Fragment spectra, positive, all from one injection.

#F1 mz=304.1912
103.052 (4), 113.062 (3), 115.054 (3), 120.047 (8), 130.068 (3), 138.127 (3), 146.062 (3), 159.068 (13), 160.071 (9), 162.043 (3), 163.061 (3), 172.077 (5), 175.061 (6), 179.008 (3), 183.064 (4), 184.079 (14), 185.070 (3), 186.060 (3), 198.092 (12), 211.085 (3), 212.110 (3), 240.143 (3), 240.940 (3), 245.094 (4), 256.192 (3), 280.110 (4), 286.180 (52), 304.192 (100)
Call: Ion formula C18H26NO3+; adduct and structure open. Retention time: 3.5 min.
Peaks:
  304.192 = C18H26NO3+ (precursor)
  286.180 = C18H24NO2+
  159.068 = C10H9NO+•
  138.127 = C9H16N+
  115.054 = C9H7+

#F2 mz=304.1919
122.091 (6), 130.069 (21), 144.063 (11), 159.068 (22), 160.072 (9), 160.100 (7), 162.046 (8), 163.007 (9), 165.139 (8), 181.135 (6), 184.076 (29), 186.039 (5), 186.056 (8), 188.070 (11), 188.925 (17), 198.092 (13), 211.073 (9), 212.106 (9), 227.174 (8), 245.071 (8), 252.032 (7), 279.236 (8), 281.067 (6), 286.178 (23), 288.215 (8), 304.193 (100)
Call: Not annotated. Retention time: 3.5 min.

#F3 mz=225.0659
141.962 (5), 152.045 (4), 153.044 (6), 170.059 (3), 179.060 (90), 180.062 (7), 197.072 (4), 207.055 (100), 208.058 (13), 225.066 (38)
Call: Neutral formula C13H8N2O2 ([M+H]+); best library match phenazine-1-carboxylic acid, SMILES n1c2ccccc2nc2c(C(=O)O)cccc12. Stereochemistry is not determined. Compound class: Organoheterocyclic compounds / Diazanaphthalenes. Retention time: 3.2 min.
Peaks:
  225.066 = C13H9N2O2+ (precursor)
  207.055 = C13H7N2O+
  179.060 = C12H7N2+
  170.059 = C11H8NO+

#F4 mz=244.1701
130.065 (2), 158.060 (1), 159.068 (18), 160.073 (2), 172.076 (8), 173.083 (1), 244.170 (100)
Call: Level 2: HHQ | C16H21NO | [M+H]+ | CCCCCCCc1cc(=O)c2ccccc2[nH]1. (Quinolines and derivatives). Retention time: 3.5 min.
Peaks:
  244.170 = C16H22NO+ (precursor)
  172.076 = C11H10NO+ from *CCc1cc(=O)c2ccccc2[nH]1
  159.068 = C10H9NO+•
  158.060 = C10H8NO+ from *Cc1cc(=O)c2ccccc2[nH]1
  130.065 = C9H8N+

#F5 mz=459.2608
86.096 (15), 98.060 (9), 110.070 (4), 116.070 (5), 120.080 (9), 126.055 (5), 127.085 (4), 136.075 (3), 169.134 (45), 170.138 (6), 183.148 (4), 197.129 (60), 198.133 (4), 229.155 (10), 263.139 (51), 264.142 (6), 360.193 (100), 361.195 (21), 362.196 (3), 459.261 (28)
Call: C24H35N4O5+; most likely C24H34N4O5 as [M+H]+. No structure assigned. Likely class: Polypeptides. Retention time: 2.5 min.
Peaks:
  459.261 = C24H35N4O5+ (precursor)
  263.139 = C14H19N2O3+
  229.155 = C11H21N2O3+
  197.129 = C10H17N2O2+
  183.148 = C10H19N2O+
  169.134 = C9H17N2O+
  126.055 = C6H8NO2+
  116.070 = C5H10NO2+
  98.060 = C5H8NO+
  86.096 = C5H12N+
Ranked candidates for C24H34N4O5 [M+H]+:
  CC(C)C(N)C(=O)N1CCCC1C(=O)N1CCCC1C(=O)NC(Cc1ccccc1)C(=O)O (in silico), p=23%
  other, p=77%

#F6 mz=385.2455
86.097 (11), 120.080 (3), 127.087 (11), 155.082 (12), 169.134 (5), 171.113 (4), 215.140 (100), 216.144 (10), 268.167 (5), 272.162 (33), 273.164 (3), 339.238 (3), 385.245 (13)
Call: C18H33N4O5+; most likely C18H32N4O5 as [M+H]+. No structure assigned. Likely class: Polypeptides. Retention time: 2.4 min.
Peaks:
  385.245 = C18H33N4O5+ (precursor)
  215.140 = C10H19N2O3+
  171.113 = C8H15N2O2+
  169.134 = C9H17N2O+
  155.082 = C7H11N2O2+
  127.087 = C6H11N2O+
  86.097 = C5H12N+
Ranked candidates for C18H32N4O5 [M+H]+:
  CCC(C)C(N)C(=O)NCC(=O)N1CCCC1C(=O)NC(C(=O)O)C(C)C (in silico), p=11%
  CC(C)CC(N)C(=O)NCC(=O)N1CCCC1C(=O)NC(C(=O)O)C(C)C (in silico), p=11%
  other, p=78%

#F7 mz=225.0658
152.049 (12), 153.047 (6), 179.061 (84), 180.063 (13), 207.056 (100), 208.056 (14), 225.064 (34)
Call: Level 2: phenazine-1-carboxylic acid | C13H8N2O2 | [M+H]+ | O=C(O)c1cccc2nc3ccccc3nc12 A positional isomer or stereoisomer could give the same spectrum. Class: Organoheterocyclic compounds / Diazanaphthalenes. Retention time: 3.2 min.
Peaks:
  225.064 = C13H9N2O2+ (precursor)
  207.056 = C13H7N2O+
  179.061 = C12H7N2+
  152.049 = C11H6N+

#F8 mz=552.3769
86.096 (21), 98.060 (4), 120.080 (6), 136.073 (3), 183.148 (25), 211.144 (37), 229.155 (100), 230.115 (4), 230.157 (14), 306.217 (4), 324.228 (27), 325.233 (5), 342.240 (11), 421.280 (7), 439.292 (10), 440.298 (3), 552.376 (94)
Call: C28H50N5O6+; most likely C28H49N5O6 as [M+H]+. No structure assigned. Likely class: Carboxylic acids and derivatives. Retention time: 2.8 min.
Peaks:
  552.376 = C28H50N5O6+ (precursor)
  439.292 = C22H39N4O5+
  421.280 = C22H37N4O4+
  324.228 = C17H30N3O3+
  306.217 = C17H28N3O2+
  229.155 = C11H21N2O3+
  211.144 = C11H19N2O2+
  183.148 = C10H19N2O+
  86.096 = C5H12N+
Ranked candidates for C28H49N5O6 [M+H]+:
  CC(C)CC(N)C(=O)N1CCCC1C(=O)NC(CC(C)C)C(=O)N1CCCC1C(=O)NC(CC(C)C)C(=O)O, p=33%
  CCC(C)C(N)C(=O)N1CCCC1C(=O)NC(C(=O)N1CCCC1C(=O)NC(C(=O)O)C(C)CC)C(C)CC (in silico), p=10%
  other, p=57%

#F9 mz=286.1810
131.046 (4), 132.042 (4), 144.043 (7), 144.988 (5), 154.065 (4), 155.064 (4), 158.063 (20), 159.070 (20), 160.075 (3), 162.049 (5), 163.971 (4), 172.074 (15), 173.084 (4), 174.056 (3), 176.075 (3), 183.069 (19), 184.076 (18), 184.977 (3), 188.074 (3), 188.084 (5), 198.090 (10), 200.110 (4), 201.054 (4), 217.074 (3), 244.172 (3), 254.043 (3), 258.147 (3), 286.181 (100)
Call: Not annotated. Retention time: 3.9 min.

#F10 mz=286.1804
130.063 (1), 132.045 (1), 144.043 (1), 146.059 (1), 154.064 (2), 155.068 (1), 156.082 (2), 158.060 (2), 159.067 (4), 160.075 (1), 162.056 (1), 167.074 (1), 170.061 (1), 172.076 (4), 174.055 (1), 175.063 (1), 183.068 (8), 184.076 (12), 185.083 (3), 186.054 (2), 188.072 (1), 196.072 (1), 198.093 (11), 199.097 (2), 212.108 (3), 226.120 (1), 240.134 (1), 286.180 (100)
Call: Unassigned. Retention time: 4.0 min.

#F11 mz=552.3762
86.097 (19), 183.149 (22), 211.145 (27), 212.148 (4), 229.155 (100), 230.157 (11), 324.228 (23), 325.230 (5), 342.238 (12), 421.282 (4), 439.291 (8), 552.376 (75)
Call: C28H50N5O6+; most likely C28H49N5O6 as [M+H]+. No structure assigned. Likely class: Carboxylic acids and derivatives. Retention time: 2.8 min.
Peaks:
  552.376 = C28H50N5O6+ (precursor)
  439.291 = C22H39N4O5+
  421.282 = C22H37N4O4+
  342.238 = C17H32N3O4+
  324.228 = C17H30N3O3+
  229.155 = C11H21N2O3+
  211.145 = C11H19N2O2+
  183.149 = C10H19N2O+
  86.097 = C5H12N+
Ranked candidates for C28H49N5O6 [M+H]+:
  CC(C)CC(N)C(=O)N1CCCC1C(=O)NC(CC(C)C)C(=O)N1CCCC1C(=O)NC(CC(C)C)C(=O)O, p=33%
  CCC(C)C(N)C(=O)N1CCCC1C(=O)NC(C(=O)N1CCCC1C(=O)NC(C(=O)O)C(C)CC)C(C)CC (in silico), p=10%
  other, p=57%

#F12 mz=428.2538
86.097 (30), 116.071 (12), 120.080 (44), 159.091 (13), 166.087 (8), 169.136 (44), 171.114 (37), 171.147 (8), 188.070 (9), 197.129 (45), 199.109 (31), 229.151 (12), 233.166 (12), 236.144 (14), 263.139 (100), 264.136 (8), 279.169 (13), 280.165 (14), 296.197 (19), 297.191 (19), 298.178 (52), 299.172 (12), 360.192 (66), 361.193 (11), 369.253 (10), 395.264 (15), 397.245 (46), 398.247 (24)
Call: No annotation. Retention time: 2.8 min.

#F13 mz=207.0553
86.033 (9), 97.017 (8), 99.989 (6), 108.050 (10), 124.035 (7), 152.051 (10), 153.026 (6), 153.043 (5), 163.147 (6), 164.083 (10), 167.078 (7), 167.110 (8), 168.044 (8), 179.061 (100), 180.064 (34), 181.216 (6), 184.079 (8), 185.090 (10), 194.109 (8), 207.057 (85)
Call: Unassigned. Retention time: 3.2 min.

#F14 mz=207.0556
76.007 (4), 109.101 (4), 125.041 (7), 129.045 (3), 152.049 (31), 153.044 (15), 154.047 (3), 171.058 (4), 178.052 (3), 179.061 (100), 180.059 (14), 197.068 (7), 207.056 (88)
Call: Ion formula C13H7N2O+; adduct and structure open. Retention time: 3.1 min.
Peaks:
  207.056 = C13H7N2O+ (precursor)
  179.061 = C12H7N2+
  152.049 = C11H6N+
Ranked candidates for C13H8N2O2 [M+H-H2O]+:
  phenazine-1-carboxylic acid, O=C(O)c1cccc2nc3ccccc3nc12, p=30%
  other, p=70%

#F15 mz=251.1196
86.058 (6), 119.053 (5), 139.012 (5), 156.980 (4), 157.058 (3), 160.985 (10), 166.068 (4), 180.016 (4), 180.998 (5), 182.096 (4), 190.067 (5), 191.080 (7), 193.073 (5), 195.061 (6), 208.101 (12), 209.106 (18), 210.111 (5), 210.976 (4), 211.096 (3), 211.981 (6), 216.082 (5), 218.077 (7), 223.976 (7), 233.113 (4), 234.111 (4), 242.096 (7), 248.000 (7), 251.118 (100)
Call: Not annotated. Retention time: 3.3 min.

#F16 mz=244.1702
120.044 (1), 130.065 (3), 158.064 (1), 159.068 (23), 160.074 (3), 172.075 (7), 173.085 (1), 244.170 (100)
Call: HHQ, CCCCCCCc1cc(=O)c2ccccc2[nH]1; C16H21NO, [M+H]+. No standard was run. Likely class: Quinolines and derivatives. Retention time: 3.6 min.
Peaks:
  244.170 = C16H22NO+ (precursor)
  172.075 = C11H10NO+ from *CCc1cc(=O)c2ccccc2[nH]1
  159.068 = C10H9NO+•
  130.065 = C9H8N+
Ranked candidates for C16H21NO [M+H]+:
  HHQ, CCCCCCCc1cc(=O)c2ccccc2[nH]1, p=100%
  other, p=0%

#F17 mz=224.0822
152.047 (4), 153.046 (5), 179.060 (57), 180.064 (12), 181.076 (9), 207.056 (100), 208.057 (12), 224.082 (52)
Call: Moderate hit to phenazine-1-carboxamide, NC(=O)c1cccc2nc3ccccc3nc12; C13H9N3O as [M+H]+. The formula is firmer than the structure. Compound class: Diazanaphthalenes. Retention time: 2.9 min.
Peaks:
  224.082 = C13H10N3O+ (precursor)
  207.056 = C13H7N2O+
  179.060 = C12H7N2+

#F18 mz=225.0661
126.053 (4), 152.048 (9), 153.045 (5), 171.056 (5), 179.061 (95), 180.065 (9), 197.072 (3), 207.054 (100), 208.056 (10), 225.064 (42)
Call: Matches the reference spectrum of phenazine-1-carboxylic acid. Formula C13H8N2O2, ion [M+H]+, structure O=C(O)c1cccc2nc3ccccc3nc12. Belongs to Organoheterocyclic compounds > Diazanaphthalenes. Retention time: 3.2 min.
Peaks:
  225.064 = C13H9N2O2+ (precursor)
  207.054 = C13H7N2O+
  197.072 = C12H9N2O+
  179.061 = C12H7N2+
  171.056 = C10H7N2O+

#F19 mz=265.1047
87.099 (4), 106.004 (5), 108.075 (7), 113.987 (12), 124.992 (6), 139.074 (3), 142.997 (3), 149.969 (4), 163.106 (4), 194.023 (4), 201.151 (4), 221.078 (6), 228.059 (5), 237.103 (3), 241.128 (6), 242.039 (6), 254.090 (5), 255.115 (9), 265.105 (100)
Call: No confident match or formula. Retention time: 3.4 min.

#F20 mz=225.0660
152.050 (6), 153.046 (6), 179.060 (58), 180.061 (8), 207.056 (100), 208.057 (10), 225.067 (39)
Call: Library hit: phenazine-1-carboxylic acid; C13H8N2O2; [M+H]+; c1cc(C(=O)O)c2nc3ccccc3nc2c1. Belongs to Diazanaphthalenes. Retention time: 3.1 min.
Peaks:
  225.067 = C13H9N2O2+ (precursor)
  207.056 = C13H7N2O+
  179.060 = C12H7N2+
  152.050 = C11H6N+

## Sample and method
Study organism: Homo sapiens
MS platform: maXis
Setting: aerobic
Strain: Pseudomonas sp. 2 1 26
Material: culture supernatant
Extract: SPE, 100% methanol elution
Medium: reinforced clostridial medium
Method: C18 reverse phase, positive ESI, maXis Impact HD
Project: HMP cultures full set
Repository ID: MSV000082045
